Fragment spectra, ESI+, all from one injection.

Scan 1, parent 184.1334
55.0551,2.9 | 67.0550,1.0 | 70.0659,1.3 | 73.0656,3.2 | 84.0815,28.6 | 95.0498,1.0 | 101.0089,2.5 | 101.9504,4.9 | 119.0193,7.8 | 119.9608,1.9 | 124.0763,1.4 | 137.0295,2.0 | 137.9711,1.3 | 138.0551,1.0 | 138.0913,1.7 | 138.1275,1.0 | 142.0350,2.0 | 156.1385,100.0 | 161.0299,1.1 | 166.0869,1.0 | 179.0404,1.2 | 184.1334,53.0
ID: The ion is C10H18NO2+. CE 27.5.
Fragment ions: 184.1334 C10H18NO2+ (precursor); 156.1385 C9H18NO+ (CO lost); 84.0815 C5H10N+ (C5H8O2 lost)

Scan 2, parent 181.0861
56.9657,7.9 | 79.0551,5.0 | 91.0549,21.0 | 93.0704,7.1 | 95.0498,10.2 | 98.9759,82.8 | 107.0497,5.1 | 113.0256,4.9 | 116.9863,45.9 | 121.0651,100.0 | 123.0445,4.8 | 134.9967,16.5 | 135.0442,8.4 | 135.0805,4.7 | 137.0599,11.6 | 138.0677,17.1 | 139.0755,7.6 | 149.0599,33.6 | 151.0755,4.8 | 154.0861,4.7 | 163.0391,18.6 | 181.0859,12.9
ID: The ion is C10H13O3+. CE 27.5.
Fragment ions: 181.0859 C10H13O3+ (precursor); 151.0755 C9H11O2+ (CH2O lost); 149.0599 C9H9O2+ (CH4O lost); 139.0755 C8H11O2+ (C2H2O lost); 138.0677 C8H10O2+•; 137.0599 C8H9O2+ (C2H4O lost); 135.0805 C9H11O+ (CH2O2 lost); 135.0442 C8H7O2+ (C2H6O lost); 123.0445 C7H7O2+ (C3H6O lost); 121.0651 C8H9O+ (C2H4O2 lost); 107.0497 C7H7O+ (C3H6O2 lost); 95.0498 C6H7O+ (C4H6O2 lost); 93.0704 C7H9+ (C3H4O3 lost); 91.0549 C7H7+ (C3H6O3 lost); 79.0551 C6H7+ (C4H6O3 lost)

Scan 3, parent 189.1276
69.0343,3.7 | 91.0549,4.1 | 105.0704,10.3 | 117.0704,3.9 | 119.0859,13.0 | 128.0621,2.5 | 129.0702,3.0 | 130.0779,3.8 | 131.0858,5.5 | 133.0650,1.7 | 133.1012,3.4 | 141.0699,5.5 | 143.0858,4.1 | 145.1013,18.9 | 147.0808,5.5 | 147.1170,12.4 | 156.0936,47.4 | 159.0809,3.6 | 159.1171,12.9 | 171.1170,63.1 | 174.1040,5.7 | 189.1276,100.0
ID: The ion is C13H17O+. CE 27.5.
Fragment ions: 189.1276 C13H17O+ (precursor); 171.1170 C13H15+ (H2O lost); 159.1171 C12H15+ (CH2O lost); 159.0809 C11H11O+ (C2H6 lost); 156.0936 C12H12+•; 147.1170 C11H15+ (C2H2O lost); 147.0808 C10H11O+ (C3H6 lost); 145.1013 C11H13+ (C2H4O lost); 143.0858 C11H11+ (C2H6O lost); 141.0699 C11H9+ (C2H8O lost); 133.1012 C10H13+ (C3H4O lost); 131.0858 C10H11+ (C3H6O lost); 129.0702 C10H9+ (C3H8O lost); 119.0859 C9H11+ (C4H6O lost); 117.0704 C9H9+ (C4H8O lost); 105.0704 C8H9+ (C5H8O lost); 91.0549 C7H7+ (C6H10O lost); 69.0343 C4H5O+ (C9H12 lost)

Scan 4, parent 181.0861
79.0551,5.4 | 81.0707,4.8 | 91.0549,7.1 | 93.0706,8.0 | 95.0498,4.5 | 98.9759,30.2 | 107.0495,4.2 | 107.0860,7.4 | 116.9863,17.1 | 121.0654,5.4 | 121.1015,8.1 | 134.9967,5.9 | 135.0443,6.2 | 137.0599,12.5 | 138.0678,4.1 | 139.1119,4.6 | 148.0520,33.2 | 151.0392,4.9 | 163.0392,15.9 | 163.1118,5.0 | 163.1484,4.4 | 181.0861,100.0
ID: The ion is C10H13O3+. CE 27.5.
Fragment ions: 181.0861 C10H13O3+ (precursor); 151.0392 C8H7O3+ (C2H6 lost); 148.0520 C9H8O2+•; 138.0678 C8H10O2+•; 137.0599 C8H9O2+ (C2H4O lost); 135.0443 C8H7O2+ (C2H6O lost); 121.0654 C8H9O+ (C2H4O2 lost); 107.0860 C8H11+ (C2H2O3 lost); 107.0495 C7H7O+ (C3H6O2 lost); 95.0498 C6H7O+ (C4H6O2 lost); 93.0706 C7H9+ (C3H4O3 lost); 91.0549 C7H7+ (C3H6O3 lost); 81.0707 C6H9+ (C4H4O3 lost); 79.0551 C6H7+ (C4H6O3 lost)

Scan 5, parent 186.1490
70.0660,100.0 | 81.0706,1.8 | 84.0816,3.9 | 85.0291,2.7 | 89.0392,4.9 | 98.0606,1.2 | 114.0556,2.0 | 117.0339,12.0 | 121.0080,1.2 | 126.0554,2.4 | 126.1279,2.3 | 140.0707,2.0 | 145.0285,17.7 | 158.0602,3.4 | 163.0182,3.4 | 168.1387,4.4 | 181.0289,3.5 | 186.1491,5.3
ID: Likely formula C10H19NO2 ([M+H]+, ion C10H20NO2+). CE 27.5.
Fragment ions: 186.1491 C10H20NO2+ (precursor); 168.1387 C10H18NO+ (H2O lost); 89.0392 C7H5+ (C3H15NO2 lost); 70.0660 C4H8N+ (C6H12O2 lost)

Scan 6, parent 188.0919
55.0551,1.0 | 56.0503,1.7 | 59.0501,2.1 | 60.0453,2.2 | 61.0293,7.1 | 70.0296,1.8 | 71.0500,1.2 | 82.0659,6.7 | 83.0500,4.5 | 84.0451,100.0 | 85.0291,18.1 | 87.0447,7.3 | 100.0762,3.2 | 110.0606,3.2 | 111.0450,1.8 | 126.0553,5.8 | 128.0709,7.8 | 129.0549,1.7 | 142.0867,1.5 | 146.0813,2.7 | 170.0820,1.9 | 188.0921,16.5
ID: The ion is C8H14NO4+. Class: Organooxygen compounds. CE 27.5.
Fragment ions: 188.0921 C8H14NO4+ (precursor); 128.0709 C6H10NO2+ (C2H4O2 lost); 126.0553 C6H8NO2+ (C2H6O2 lost); 87.0447 C4H7O2+ (C4H7NO2 lost); 85.0291 C4H5O2+ (C4H9NO2 lost); 84.0451 C4H6NO+ (C4H8O3 lost); 83.0500 C5H7O+ (C3H7NO3 lost); 82.0659 C5H8N+ (C3H6O4 lost); 61.0293 C2H5O2+ (C6H9NO2 lost)

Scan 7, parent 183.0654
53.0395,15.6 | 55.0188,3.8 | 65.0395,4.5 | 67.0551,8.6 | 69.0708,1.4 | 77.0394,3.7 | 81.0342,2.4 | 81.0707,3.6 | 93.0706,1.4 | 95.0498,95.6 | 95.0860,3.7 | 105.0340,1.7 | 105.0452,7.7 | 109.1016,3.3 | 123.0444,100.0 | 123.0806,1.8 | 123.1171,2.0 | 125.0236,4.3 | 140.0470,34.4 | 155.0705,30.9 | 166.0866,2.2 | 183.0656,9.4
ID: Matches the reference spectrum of Syringaldehyde. Formula C9H10O4, ion [M+H]+, structure COc1cc(C=O)cc(OC)c1O. Belongs to Benzenoids / Phenols. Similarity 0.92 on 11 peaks. CE 27.5.
Fragment ions: 183.0656 C9H11O4+ (precursor); 155.0705 C8H11O3+ (CO lost); 140.0470 C7H8O3+•; 125.0236 C6H5O3+ (C3H6O lost); 123.0444 C7H7O2+ (C2H4O2 lost); 95.0498 C6H7O+ (C3H4O3 lost); 81.0342 C5H5O+ (C4H6O3 lost); 77.0394 C6H5+ phenyl; 67.0551 C5H7+ (C4H4O4 lost); 65.0395 C5H5+ (C4H6O4 lost); 55.0188 C3H3O+ (C6H8O3 lost); 53.0395 C4H5+ (C5H6O4 lost)

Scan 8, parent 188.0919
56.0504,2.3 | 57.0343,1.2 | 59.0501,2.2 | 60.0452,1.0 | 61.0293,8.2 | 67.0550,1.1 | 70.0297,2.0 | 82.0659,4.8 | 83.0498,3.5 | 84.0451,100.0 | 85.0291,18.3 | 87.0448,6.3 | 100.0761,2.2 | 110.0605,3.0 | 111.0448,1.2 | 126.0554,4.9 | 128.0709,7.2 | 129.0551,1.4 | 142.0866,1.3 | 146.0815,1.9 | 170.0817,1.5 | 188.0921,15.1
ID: The ion is C8H14NO4+. Class: Organooxygen compounds. CE 27.5.
Fragment ions: 188.0921 C8H14NO4+ (precursor); 128.0709 C6H10NO2+ (C2H4O2 lost); 126.0554 C6H8NO2+ (C2H6O2 lost); 87.0448 C4H7O2+ (C4H7NO2 lost); 85.0291 C4H5O2+ (C4H9NO2 lost); 84.0451 C4H6NO+ (C4H8O3 lost); 82.0659 C5H8N+ (C3H6O4 lost); 61.0293 C2H5O2+ (C6H9NO2 lost)

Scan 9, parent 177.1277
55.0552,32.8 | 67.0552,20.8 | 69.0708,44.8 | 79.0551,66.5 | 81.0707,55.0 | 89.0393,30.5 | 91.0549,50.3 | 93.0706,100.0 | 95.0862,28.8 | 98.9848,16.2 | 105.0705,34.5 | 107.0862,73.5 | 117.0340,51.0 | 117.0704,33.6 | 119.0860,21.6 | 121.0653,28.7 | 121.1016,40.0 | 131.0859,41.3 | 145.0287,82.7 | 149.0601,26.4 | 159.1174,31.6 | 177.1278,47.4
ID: The ion is C12H17O+. CE 27.5.
Fragment ions: 177.1278 C12H17O+ (precursor); 159.1174 C12H15+ (H2O lost); 131.0859 C10H11+ (C2H6O lost); 121.1016 C9H13+ (C3H4O lost); 121.0653 C8H9O+ (C4H8 lost); 119.0860 C9H11+ (C3H6O lost); 117.0704 C9H9+ (C3H8O lost); 107.0862 C8H11+ (C4H6O lost); 105.0705 C8H9+ (C4H8O lost); 95.0862 C7H11+ (C5H6O lost); 93.0706 C7H9+ (C5H8O lost); 91.0549 C7H7+ (C5H10O lost); 89.0393 C7H5+ (C5H12O lost); 81.0707 C6H9+ (C6H8O lost); 79.0551 C6H7+ (C6H10O lost); 69.0708 C5H9+ (C7H8O lost); 67.0552 C5H7+ (C7H10O lost); 55.0552 C4H7+ (C8H10O lost)

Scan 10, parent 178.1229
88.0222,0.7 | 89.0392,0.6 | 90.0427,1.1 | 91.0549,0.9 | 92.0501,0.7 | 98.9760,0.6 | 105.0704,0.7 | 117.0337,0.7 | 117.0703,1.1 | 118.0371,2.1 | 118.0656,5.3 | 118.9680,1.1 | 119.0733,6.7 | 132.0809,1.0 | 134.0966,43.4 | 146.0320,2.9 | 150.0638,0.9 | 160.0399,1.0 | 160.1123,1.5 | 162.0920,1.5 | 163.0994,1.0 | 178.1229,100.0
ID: Likely formula C11H15NO ([M+H]+, ion C11H16NO+). CE 27.5.
Fragment ions: 178.1229 C11H16NO+ (precursor); 134.0966 C9H12N+ (C2H4O lost); 119.0733 C8H9N+•; 118.0656 C8H8N+ (C3H8O lost)

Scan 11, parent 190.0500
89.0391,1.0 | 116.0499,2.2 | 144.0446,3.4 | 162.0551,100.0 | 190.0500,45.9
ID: Likely formula C10H7NO3 ([M+H]+, ion C10H8NO3+). CE 27.5.
Fragment ions: 190.0500 C10H8NO3+ (precursor); 162.0551 C9H8NO2+ (CO lost)
Structure candidates for C10H7NO3 [M+H]+, most likely first: Kynurenic acid, O=C(O)c1cc(=O)c2ccccc2[nH]1, p=0.30; 8-hydroxy-2-quinolinecarboxylic acid, O=C(O)c1ccc2cccc(O)c2n1, p=0.06; none of these, p=0.64

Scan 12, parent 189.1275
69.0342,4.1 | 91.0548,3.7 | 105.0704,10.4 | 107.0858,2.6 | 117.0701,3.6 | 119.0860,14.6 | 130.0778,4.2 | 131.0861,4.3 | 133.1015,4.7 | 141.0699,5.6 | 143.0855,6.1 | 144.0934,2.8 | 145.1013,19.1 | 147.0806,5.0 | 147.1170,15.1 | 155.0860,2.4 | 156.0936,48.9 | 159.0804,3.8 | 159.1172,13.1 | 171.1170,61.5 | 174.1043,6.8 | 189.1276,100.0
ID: The ion is C13H17O+. CE 27.5.
Fragment ions: 189.1276 C13H17O+ (precursor); 174.1043 C12H14O+•; 171.1170 C13H15+ (H2O lost); 159.1172 C12H15+ (CH2O lost); 159.0804 C11H11O+ (C2H6 lost); 156.0936 C12H12+•; 147.1170 C11H15+ (C2H2O lost); 147.0806 C10H11O+ (C3H6 lost); 145.1013 C11H13+ (C2H4O lost); 143.0855 C11H11+ (C2H6O lost); 141.0699 C11H9+ (C2H8O lost); 133.1015 C10H13+ (C3H4O lost); 131.0861 C10H11+ (C3H6O lost); 119.0860 C9H11+ (C4H6O lost); 117.0701 C9H9+ (C4H8O lost); 107.0858 C8H11+ (C5H6O lost); 105.0704 C8H9+ (C5H8O lost); 91.0548 C7H7+ (C6H10O lost); 69.0342 C4H5O+ (C9H12 lost)

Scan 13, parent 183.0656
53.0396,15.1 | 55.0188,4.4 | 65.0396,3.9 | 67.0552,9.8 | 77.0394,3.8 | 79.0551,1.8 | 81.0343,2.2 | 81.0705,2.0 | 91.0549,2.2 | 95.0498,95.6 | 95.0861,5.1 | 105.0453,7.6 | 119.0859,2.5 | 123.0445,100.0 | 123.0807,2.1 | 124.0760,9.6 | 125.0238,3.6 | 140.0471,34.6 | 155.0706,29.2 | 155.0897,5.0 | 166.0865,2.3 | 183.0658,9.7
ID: Level 2: Syringaldehyde | C9H10O4 | [M+H]+ | O(C)c1cc(C=O)cc(OC)c1O. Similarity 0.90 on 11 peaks. CE 27.5.
Fragment ions: 183.0658 C9H11O4+ (precursor); 155.0706 C8H11O3+ (CO lost); 140.0471 C7H8O3+•; 125.0238 C6H5O3+ (C3H6O lost); 123.0445 C7H7O2+ (C2H4O2 lost); 95.0498 C6H7O+ (C3H4O3 lost); 81.0343 C5H5O+ (C4H6O3 lost); 77.0394 C6H5+ phenyl; 67.0552 C5H7+ (C4H4O4 lost); 65.0396 C5H5+ (C4H6O4 lost); 55.0188 C3H3O+ (C6H8O3 lost); 53.0396 C4H5+ (C5H6O4 lost)

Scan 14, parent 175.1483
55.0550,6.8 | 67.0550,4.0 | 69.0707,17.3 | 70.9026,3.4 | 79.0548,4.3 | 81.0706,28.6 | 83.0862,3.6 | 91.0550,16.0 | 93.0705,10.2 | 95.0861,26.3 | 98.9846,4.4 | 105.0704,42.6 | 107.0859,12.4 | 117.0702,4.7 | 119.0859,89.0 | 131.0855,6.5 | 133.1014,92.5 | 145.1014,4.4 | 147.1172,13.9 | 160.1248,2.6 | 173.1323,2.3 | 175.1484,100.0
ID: The ion is C13H19+. CE 27.5.
Fragment ions: 175.1484 C13H19+ (precursor); 147.1172 C11H15+ (C2H4 lost); 145.1014 C11H13+ (C2H6 lost); 133.1014 C10H13+ (C3H6 lost); 131.0855 C10H11+ (C3H8 lost); 119.0859 C9H11+ (C4H8 lost); 117.0702 C9H9+ (C4H10 lost); 107.0859 C8H11+ (C5H8 lost); 105.0704 C8H9+ (C5H10 lost); 95.0861 C7H11+ (C6H8 lost); 93.0705 C7H9+ (C6H10 lost); 91.0550 C7H7+ (C6H12 lost); 81.0706 C6H9+ (C7H10 lost); 79.0548 C6H7+ (C7H12 lost); 69.0707 C5H9+ (C8H10 lost); 67.0550 C5H7+ (C8H12 lost); 55.0550 C4H7+ (C9H12 lost)
Structure candidates for C13H20O [M+H-H2O]+, most likely first: 2,5,5-trimethyl-1,3,6,7-tetrahydronaphthalen-2-ol, CC1(O)CC=C2C(=CCCC2(C)C)C1, p=0.12; CC1=CC2=CC(O)CC(C)(C)C2CC1 (in silico), p=0.03; none of these, p=0.85

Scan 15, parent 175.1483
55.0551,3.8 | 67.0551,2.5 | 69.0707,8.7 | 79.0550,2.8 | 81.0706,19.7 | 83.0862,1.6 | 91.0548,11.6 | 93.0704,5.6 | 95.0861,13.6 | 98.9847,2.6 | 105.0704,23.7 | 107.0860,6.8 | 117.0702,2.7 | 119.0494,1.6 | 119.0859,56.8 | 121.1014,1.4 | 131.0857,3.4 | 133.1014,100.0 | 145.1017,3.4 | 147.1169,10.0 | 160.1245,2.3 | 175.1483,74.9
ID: The ion is C13H19+. CE 27.5.
Fragment ions: 175.1483 C13H19+ (precursor); 147.1169 C11H15+ (C2H4 lost); 133.1014 C10H13+ (C3H6 lost); 119.0859 C9H11+ (C4H8 lost); 107.0860 C8H11+ (C5H8 lost); 105.0704 C8H9+ (C5H10 lost); 95.0861 C7H11+ (C6H8 lost); 93.0704 C7H9+ (C6H10 lost); 91.0548 C7H7+ (C6H12 lost); 81.0706 C6H9+ (C7H10 lost); 69.0707 C5H9+ (C8H10 lost)
Structure candidates for C13H20O [M+H-H2O]+, most likely first: 2,5,5-trimethyl-1,3,6,7-tetrahydronaphthalen-2-ol, CC1(O)CC=C2C(=CCCC2(C)C)C1, p=0.12; CC1=CC2=CC(O)CC(C)(C)C2CC1 (in silico), p=0.03; none of these, p=0.85

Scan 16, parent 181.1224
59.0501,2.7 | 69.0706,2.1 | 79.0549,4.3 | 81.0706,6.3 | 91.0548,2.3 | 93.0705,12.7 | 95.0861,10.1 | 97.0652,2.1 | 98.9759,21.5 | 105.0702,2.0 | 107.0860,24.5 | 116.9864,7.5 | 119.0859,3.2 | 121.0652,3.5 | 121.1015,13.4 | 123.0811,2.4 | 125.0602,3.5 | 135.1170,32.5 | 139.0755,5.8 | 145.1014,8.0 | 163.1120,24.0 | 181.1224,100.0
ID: Putatively Dihydroactinidiolide (C11H16O2, [M+H]+): CC1(C)CCCC2(C)OC(=O)C=C12. Belongs to Benzofurans. CE 27.5.
Fragment ions: 181.1224 C11H17O2+ (precursor); 163.1120 C11H15O+ (H2O lost); 145.1014 C11H13+ (2 H2O lost); 139.0755 C8H11O2+ (C3H6 lost); 135.1170 C10H15+ (CH2O2 lost); 125.0602 C7H9O2+ (C4H8 lost); 123.0811 C8H11O+ (C3H6O lost); 121.1015 C9H13+ (C2H4O2 lost); 121.0652 C8H9O+ (C3H8O lost); 119.0859 C9H11+ (C2H6O2 lost); 107.0860 C8H11+ (C3H6O2 lost); 105.0702 C8H9+ (C3H8O2 lost); 97.0652 C6H9O+ (C5H8O lost); 95.0861 C7H11+ (C4H6O2 lost); 93.0705 C7H9+ (C4H8O2 lost); 91.0548 C7H7+ (C4H10O2 lost); 81.0706 C6H9+ (C5H8O2 lost); 79.0549 C6H7+ (C5H10O2 lost); 69.0706 C5H9+ (C6H8O2 lost); 59.0501 C3H7O+ (C8H10O lost)

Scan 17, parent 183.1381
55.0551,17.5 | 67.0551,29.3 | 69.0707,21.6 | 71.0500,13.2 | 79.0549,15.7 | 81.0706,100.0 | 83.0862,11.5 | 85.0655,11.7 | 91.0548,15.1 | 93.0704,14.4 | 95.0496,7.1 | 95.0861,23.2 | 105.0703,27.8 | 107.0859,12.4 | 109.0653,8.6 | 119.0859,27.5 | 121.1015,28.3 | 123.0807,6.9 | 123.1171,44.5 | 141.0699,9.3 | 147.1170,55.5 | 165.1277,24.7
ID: The ion is C11H19O2+. CE 27.5.
Fragment ions: 165.1277 C11H17O+ (H2O lost); 147.1170 C11H15+ (2 H2O lost); 123.1171 C9H15+ (C2H4O2 lost); 123.0807 C8H11O+ (C3H8O lost); 121.1015 C9H13+ (C2H6O2 lost); 119.0859 C9H11+ (C2H8O2 lost); 109.0653 C7H9O+ (C4H10O lost); 107.0859 C8H11+ (C3H8O2 lost); 105.0703 C8H9+ (C3H10O2 lost); 95.0861 C7H11+ (C4H8O2 lost); 95.0496 C6H7O+ (C5H12O lost); 93.0704 C7H9+ (C4H10O2 lost); 91.0548 C7H7+ (C4H12O2 lost); 85.0655 C5H9O+ (C6H10O lost); 83.0862 C6H11+ (C5H8O2 lost); 81.0706 C6H9+ (C5H10O2 lost); 79.0549 C6H7+ (C5H12O2 lost); 71.0500 C4H7O+ (C7H12O lost); 69.0707 C5H9+ (C6H10O2 lost); 67.0551 C5H7+ (C6H12O2 lost); 55.0551 C4H7+ (C7H12O2 lost)

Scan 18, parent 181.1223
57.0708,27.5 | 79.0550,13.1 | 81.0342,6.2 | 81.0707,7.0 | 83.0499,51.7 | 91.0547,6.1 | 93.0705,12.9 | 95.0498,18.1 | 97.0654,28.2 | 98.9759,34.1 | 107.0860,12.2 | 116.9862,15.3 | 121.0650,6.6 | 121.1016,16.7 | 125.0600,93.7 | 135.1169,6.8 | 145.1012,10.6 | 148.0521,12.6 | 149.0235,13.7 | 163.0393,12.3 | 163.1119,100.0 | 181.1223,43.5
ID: The ion is C11H17O2+. CE 27.5.
Fragment ions: 181.1223 C11H17O2+ (precursor); 163.1119 C11H15O+ (H2O lost); 145.1012 C11H13+ (2 H2O lost); 135.1169 C10H15+ (CH2O2 lost); 125.0600 C7H9O2+ (C4H8 lost); 121.1016 C9H13+ (C2H4O2 lost); 121.0650 C8H9O+ (C3H8O lost); 107.0860 C8H11+ (C3H6O2 lost); 97.0654 C6H9O+ (C5H8O lost); 95.0498 C6H7O+ (C5H10O lost); 93.0705 C7H9+ (C4H8O2 lost); 91.0547 C7H7+ (C4H10O2 lost); 83.0499 C5H7O+ (C6H10O lost); 81.0707 C6H9+ (C5H8O2 lost); 81.0342 C5H5O+ (C6H12O lost); 79.0550 C6H7+ (C5H10O2 lost); 57.0708 C4H9+ (C7H8O2 lost)

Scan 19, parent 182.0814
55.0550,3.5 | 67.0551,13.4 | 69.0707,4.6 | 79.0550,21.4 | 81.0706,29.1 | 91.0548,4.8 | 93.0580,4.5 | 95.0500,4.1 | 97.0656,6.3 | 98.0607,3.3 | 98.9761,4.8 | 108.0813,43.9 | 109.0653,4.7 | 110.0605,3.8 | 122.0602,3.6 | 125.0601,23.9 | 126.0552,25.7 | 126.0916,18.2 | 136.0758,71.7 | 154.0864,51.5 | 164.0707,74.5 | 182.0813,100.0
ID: The ion is C9H12NO3+. CE 27.5.
Fragment ions: 182.0813 C9H12NO3+ (precursor); 164.0707 C9H10NO2+ (H2O lost); 154.0864 C8H12NO2+ (CO lost); 136.0758 C8H10NO+ (CH2O2 lost); 126.0916 C7H12NO+ (C2O2 lost); 126.0552 C6H8NO2+ (C3H4O lost); 125.0601 C7H9O2+ (C2H3NO lost); 122.0602 C7H8NO+ (C2H4O2 lost); 110.0605 C6H8NO+ (C3H4O2 lost); 109.0653 C7H9O+ (C2H3NO2 lost); 108.0813 C7H10N+ (C2H2O3 lost); 98.0607 C5H8NO+ (C4H4O2 lost); 97.0656 C6H9O+ (C3H3NO2 lost); 95.0500 C6H7O+ (C3H5NO2 lost); 91.0548 C7H7+ (C2H5NO3 lost); 81.0706 C6H9+ (C3H3NO3 lost); 79.0550 C6H7+ (C3H5NO3 lost); 69.0707 C5H9+ (C4H3NO3 lost); 67.0551 C5H7+ (C4H5NO3 lost); 55.0550 C4H7+ (C5H5NO3 lost)

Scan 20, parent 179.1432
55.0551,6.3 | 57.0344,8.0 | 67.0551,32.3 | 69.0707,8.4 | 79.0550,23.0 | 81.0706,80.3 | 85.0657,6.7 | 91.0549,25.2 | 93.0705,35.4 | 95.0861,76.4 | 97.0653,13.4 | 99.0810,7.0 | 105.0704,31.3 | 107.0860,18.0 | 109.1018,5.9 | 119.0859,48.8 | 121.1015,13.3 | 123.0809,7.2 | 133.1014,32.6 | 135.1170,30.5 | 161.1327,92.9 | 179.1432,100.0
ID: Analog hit: 12-Hydroxy lauric acid | O=C(O)CCCCCCCCCCCO | [M+H-2H2O]+ | delta -2.0157 | -H2. That gives C12H19O+. CE 27.5.
Fragment ions: 179.1432 C12H19O+ (precursor); 161.1327 C12H17+ (H2O lost); 135.1170 C10H15+ (C2H4O lost); 133.1014 C10H13+ (C2H6O lost); 123.0809 C8H11O+ (C4H8 lost); 121.1015 C9H13+ (C3H6O lost); 119.0859 C9H11+ (C3H8O lost); 109.1018 C8H13+ (C4H6O lost); 107.0860 C8H11+ (C4H8O lost); 105.0704 C8H9+ (C4H10O lost); 99.0810 C6H11O+ (C6H8 lost); 97.0653 C6H9O+ (C6H10 lost); 95.0861 C7H11+ (C5H8O lost); 93.0705 C7H9+ (C5H10O lost); 91.0549 C7H7+ (C5H12O lost); 85.0657 C5H9O+ (C7H10 lost); 81.0706 C6H9+ (C6H10O lost); 79.0550 C6H7+ (C6H12O lost); 69.0707 C5H9+ (C7H10O lost); 67.0551 C5H7+ (C7H12O lost); 57.0344 C3H5O+ (C9H14 lost); 55.0551 C4H7+ (C8H12O lost)

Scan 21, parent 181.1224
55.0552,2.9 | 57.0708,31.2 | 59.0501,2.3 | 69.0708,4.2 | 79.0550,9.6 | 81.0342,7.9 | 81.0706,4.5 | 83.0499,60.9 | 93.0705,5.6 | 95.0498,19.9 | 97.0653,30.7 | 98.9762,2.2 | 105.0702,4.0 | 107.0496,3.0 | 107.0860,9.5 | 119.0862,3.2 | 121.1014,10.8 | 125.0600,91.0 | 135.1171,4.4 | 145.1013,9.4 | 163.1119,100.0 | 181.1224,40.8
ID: The ion is C11H17O2+. CE 27.5.
Fragment ions: 181.1224 C11H17O2+ (precursor); 163.1119 C11H15O+ (H2O lost); 145.1013 C11H13+ (2 H2O lost); 135.1171 C10H15+ (CH2O2 lost); 125.0600 C7H9O2+ (C4H8 lost); 121.1014 C9H13+ (C2H4O2 lost); 107.0860 C8H11+ (C3H6O2 lost); 105.0702 C8H9+ (C3H8O2 lost); 97.0653 C6H9O+ (C5H8O lost); 95.0498 C6H7O+ (C5H10O lost); 93.0705 C7H9+ (C4H8O2 lost); 83.0499 C5H7O+ (C6H10O lost); 81.0706 C6H9+ (C5H8O2 lost); 81.0342 C5H5O+ (C6H12O lost); 79.0550 C6H7+ (C5H10O2 lost); 69.0708 C5H9+ (C6H8O2 lost); 57.0708 C4H9+ (C7H8O2 lost)

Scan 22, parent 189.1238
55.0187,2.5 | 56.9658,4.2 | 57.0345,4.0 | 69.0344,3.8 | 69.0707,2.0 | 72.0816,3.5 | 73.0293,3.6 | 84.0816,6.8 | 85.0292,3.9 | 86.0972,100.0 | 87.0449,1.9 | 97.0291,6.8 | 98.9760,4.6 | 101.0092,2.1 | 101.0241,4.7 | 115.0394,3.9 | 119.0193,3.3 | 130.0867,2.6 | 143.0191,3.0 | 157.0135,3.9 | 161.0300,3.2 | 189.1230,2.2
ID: Likely formula C8H16N2O3 ([M+H]+, ion C8H17N2O3+). Class: Carboxylic acids and derivatives. CE 27.5.
Fragment ions: 189.1230 C8H17N2O3+ (precursor); 101.0241 C4H5O3+ (C4H12N2 lost); 97.0291 C5H5O2+ (C3H12N2O lost); 86.0972 C5H12N+ (C3H5NO3 lost); 84.0816 C5H10N+ (C3H7NO3 lost); 57.0345 C3H5O+ (C5H12N2O2 lost)

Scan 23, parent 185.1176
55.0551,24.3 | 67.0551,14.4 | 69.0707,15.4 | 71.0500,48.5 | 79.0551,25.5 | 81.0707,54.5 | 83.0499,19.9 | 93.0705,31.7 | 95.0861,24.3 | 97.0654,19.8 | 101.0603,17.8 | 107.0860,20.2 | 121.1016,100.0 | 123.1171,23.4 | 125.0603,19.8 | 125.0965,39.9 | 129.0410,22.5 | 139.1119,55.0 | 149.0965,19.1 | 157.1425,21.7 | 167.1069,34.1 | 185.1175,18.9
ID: Likely formula C10H16O3 ([M+H]+, ion C10H17O3+). CE 27.5.
Fragment ions: 185.1175 C10H17O3+ (precursor); 167.1069 C10H15O2+ (H2O lost); 149.0965 C10H13O+ (2 H2O lost); 139.1119 C9H15O+ (CH2O2 lost); 125.0965 C8H13O+ (C2H4O2 lost); 125.0603 C7H9O2+ (C3H8O lost); 123.1171 C9H15+ (CH2O3 lost); 121.1016 C9H13+ (CH2O2 + H2O lost); 107.0860 C8H11+ (C2H6O3 lost); 101.0603 C5H9O2+ (C5H8O lost); 97.0654 C6H9O+ (C4H8O2 lost); 95.0861 C7H11+ (C3H6O3 lost); 93.0705 C7H9+ (C3H8O3 lost); 83.0499 C5H7O+ (C5H10O2 lost); 81.0707 C6H9+ (C4H8O3 lost); 79.0551 C6H7+ (C4H10O3 lost); 71.0500 C4H7O+ (C6H10O2 lost); 69.0707 C5H9+ (C5H8O3 lost); 67.0551 C5H7+ (C5H10O3 lost); 55.0551 C4H7+ (C6H10O3 lost)

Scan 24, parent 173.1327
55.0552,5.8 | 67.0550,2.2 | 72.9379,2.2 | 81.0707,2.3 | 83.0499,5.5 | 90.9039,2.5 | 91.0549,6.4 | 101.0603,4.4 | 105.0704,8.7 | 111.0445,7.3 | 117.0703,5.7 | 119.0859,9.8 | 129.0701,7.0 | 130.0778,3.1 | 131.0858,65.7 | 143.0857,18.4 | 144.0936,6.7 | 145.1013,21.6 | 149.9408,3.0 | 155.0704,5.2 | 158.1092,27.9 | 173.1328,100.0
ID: The ion is C13H17+. CE 27.5.
Fragment ions: 173.1328 C13H17+ (precursor); 158.1092 C12H14+•; 145.1013 C11H13+ (C2H4 lost); 144.0936 C11H12+•; 143.0857 C11H11+ (C2H6 lost); 131.0858 C10H11+ (C3H6 lost); 129.0701 C10H9+ (C3H8 lost); 119.0859 C9H11+ (C4H6 lost); 117.0703 C9H9+ (C4H8 lost); 105.0704 C8H9+ (C5H8 lost); 91.0549 C7H7+ (C6H10 lost); 55.0552 C4H7+ (C9H10 lost)

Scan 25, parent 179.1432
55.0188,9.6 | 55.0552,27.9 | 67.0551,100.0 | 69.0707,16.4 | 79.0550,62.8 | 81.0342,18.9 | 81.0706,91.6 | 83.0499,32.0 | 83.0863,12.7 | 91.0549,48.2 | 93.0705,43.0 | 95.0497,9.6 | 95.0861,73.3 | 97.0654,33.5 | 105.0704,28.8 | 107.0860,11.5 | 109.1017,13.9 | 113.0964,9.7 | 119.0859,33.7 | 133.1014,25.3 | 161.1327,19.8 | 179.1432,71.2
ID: The ion is C12H19O+. CE 27.5.
Fragment ions: 179.1432 C12H19O+ (precursor); 161.1327 C12H17+ (H2O lost); 133.1014 C10H13+ (C2H6O lost); 119.0859 C9H11+ (C3H8O lost); 113.0964 C7H13O+ (C5H6 lost); 109.1017 C8H13+ (C4H6O lost); 107.0860 C8H11+ (C4H8O lost); 105.0704 C8H9+ (C4H10O lost); 97.0654 C6H9O+ (C6H10 lost); 95.0861 C7H11+ (C5H8O lost); 95.0497 C6H7O+ (C6H12 lost); 93.0705 C7H9+ (C5H10O lost); 91.0549 C7H7+ (C5H12O lost); 83.0863 C6H11+ (C6H8O lost); 83.0499 C5H7O+ (C7H12 lost); 81.0706 C6H9+ (C6H10O lost); 81.0342 C5H5O+ (C7H14 lost); 79.0550 C6H7+ (C6H12O lost); 69.0707 C5H9+ (C7H10O lost); 67.0551 C5H7+ (C7H12O lost); 55.0552 C4H7+ (C8H12O lost); 55.0188 C3H3O+ (C9H16 lost)
